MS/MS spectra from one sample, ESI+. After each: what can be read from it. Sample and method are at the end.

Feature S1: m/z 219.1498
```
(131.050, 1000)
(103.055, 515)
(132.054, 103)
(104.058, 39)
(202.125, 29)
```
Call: C13H19N2O+; most likely C13H18N2O as [M+H]+. No structure assigned. Likely class: Cinnamic acids and derivatives. Retention time: 195 s.
Possible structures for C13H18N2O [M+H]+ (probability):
- Cinnamoyl putrescin, NCCCCNC(=O)C=Cc1ccccc1: 0.16
- other: 0.84
Assigned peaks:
- m/z 103.055 C8H7+
- m/z 131.050 C9H7O+ (loss of C4H12N2)

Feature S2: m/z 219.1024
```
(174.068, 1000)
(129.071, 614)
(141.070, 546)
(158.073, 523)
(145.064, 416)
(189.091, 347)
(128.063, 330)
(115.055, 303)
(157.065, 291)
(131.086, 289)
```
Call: Composition C13H15O3+; not identified further. Retention time: 221 s.
Assigned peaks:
- m/z 115.055 C9H7+
- m/z 128.063 C10H8+•
- m/z 129.071 C10H9+ (loss of C3H6O3)
- m/z 131.086 C10H11+ (loss of C3H4O3)
- m/z 141.070 C11H9+ (loss of C2H6O3)
- m/z 157.065 C11H9O+ (loss of C2H6O2)
- m/z 158.073 C11H10O+•
- m/z 174.068 C11H10O2+•
- m/z 189.091 C12H13O2+ (loss of CH2O)

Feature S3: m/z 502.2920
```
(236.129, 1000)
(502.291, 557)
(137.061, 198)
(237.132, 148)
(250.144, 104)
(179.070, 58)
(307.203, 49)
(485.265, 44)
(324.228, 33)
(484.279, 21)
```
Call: C27H40N3O6+; most likely C27H39N3O6 as [M+H]+. No structure assigned. Likely class: Phenols. Retention time: 224 s.
Possible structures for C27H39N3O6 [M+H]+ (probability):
- COc1cc(CCC(=O)NCCCCNCCCNC(=O)CCc2ccc(O)c(OC)c2)ccc1O (in silico): 0.16
- COc1ccc(CCC(=O)NCCCCNCCCNC(=O)CCc2ccc(OC)c(O)c2)cc1O (in silico): 0.03
- other: 0.81
Assigned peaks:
- m/z 137.061 C8H9O2+
- m/z 179.070 C10H11O3+
- m/z 236.129 C13H18NO3+
- m/z 250.144 C14H20NO3+
- m/z 307.203 C17H27N2O3+
- m/z 485.265 C27H37N2O6+ (loss of NH3)
- m/z 502.291 C27H40N3O6+ precursor

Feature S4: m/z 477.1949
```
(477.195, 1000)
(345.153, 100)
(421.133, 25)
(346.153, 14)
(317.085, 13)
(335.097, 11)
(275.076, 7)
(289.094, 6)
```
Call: Composition C19H34NaO12+; not identified further. Retention time: 226 s.
Possible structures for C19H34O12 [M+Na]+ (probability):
- O=C(O)CCCCCCCOC1OC(COC2OC(CO)C(O)C2O)C(O)C(O)C1O (in silico): 0.12
- Butyl (S)-3-hydroxybutyrate [arabinosyl-(1->6)-glucoside], CCCCOC(=O)CC(C)OC1OC(COC2OCC(O)C(O)C2O)C(O)C(O)C1O: 0.10
- O=C(O)CCCCCCCOC1OC(COC2OCC(O)C(O)C2O)C(O)C(O)C1O (in silico): 0.04
- other: 0.74
Assigned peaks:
- m/z 275.076 C9H16NaO8+
- m/z 289.094 C12H17O8+
- m/z 317.085 C11H18NaO9+
- m/z 335.097 C11H20NaO10+
- m/z 345.153 C14H26NaO8+
- m/z 421.133 C15H26NaO12+ (loss of C4H8)
- m/z 477.195 C19H34NaO12+ precursor

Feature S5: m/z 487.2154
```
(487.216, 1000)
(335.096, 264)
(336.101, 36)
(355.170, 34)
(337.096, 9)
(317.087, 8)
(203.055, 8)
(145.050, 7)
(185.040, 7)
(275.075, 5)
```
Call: C21H36NaO11+; most likely C21H36O11 as [M+Na]+. No structure assigned. Retention time: 228 s.
Assigned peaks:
- m/z 335.096 C11H20NaO10+
- m/z 487.216 C21H36NaO11+ precursor

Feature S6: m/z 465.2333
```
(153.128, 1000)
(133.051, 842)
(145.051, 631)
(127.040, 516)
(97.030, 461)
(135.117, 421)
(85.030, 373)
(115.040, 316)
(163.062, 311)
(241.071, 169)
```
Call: C21H37O11+; most likely C21H36O11 as [M+H]+. No structure assigned. Retention time: 228 s.
Assigned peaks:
- m/z 97.030 C5H5O2+
- m/z 115.040 C5H7O3+
- m/z 127.040 C6H7O3+
- m/z 133.051 C5H9O4+
- m/z 135.117 C10H15+
- m/z 145.051 C6H9O4+
- m/z 153.128 C10H17O+
- m/z 241.071 C11H13O6+

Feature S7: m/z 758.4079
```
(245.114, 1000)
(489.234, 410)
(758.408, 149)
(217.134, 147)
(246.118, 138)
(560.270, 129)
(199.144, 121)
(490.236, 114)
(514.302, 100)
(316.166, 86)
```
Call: C37H56N7O10+; most likely C37H55N7O10 as [M+H]+. No structure assigned. Likely class: Carboxylic acids and derivatives. Retention time: 234 s.
Possible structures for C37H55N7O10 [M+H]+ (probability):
- CC(NC(=O)C(NC(=O)C(N)C(C)C)C(C)C)C(=O)N1CCCC1C(=O)NC(Cc1ccccc1)C(=O)N1CCCC1C(=O)NC(CCC(=O)O)C(=O)O (in silico): 0.12
- other: 0.88
Assigned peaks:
- m/z 199.144 C10H19N2O2+
- m/z 217.134 C13H17N2O+
- m/z 245.114 C10H17N2O5+
- m/z 489.234 C19H33N6O9+
- m/z 560.270 C22H38N7O10+
- m/z 758.408 C37H56N7O10+ precursor

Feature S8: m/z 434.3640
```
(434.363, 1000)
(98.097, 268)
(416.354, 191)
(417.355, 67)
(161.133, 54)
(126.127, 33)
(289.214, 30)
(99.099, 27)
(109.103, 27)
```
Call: C27H48NO3+; most likely C27H47NO3 as [M+H]+. No structure assigned. Likely class: Steroids and steroid derivatives. Retention time: 253 s.
Possible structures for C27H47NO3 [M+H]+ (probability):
- CC1CCC(C(C)C2C(O)CC3C4C(O)CC5CC(O)CCC5(C)C4CCC32C)NC1: 0.12
- CC1CCC(C(C)C2C(O)CC3C4CCC5CC(O)CCC5(C)C4C(O)CC32C)NC1: 0.05
- CC1CCC(C(C)C2C(O)CC3C4CC(O)C5CC(O)CCC5(C)C4CCC32C)NC1 (in silico): 0.04
- other: 0.79
Assigned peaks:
- m/z 98.097 C6H12N+
- m/z 161.133 C12H17+
- m/z 416.354 C27H46NO2+ (loss of H2O)
- m/z 434.363 C27H48NO3+ precursor

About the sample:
Source given for the study: food metagenome
Instrument: maXis
Sample metadata: food source: plant; method: C18 reverse phase, positive ESI, maXis Impact HD; material: Physalis dried; extract: ethanol-water (19:1)
Dataset: GFOP - Food - Italy - Italy plate2
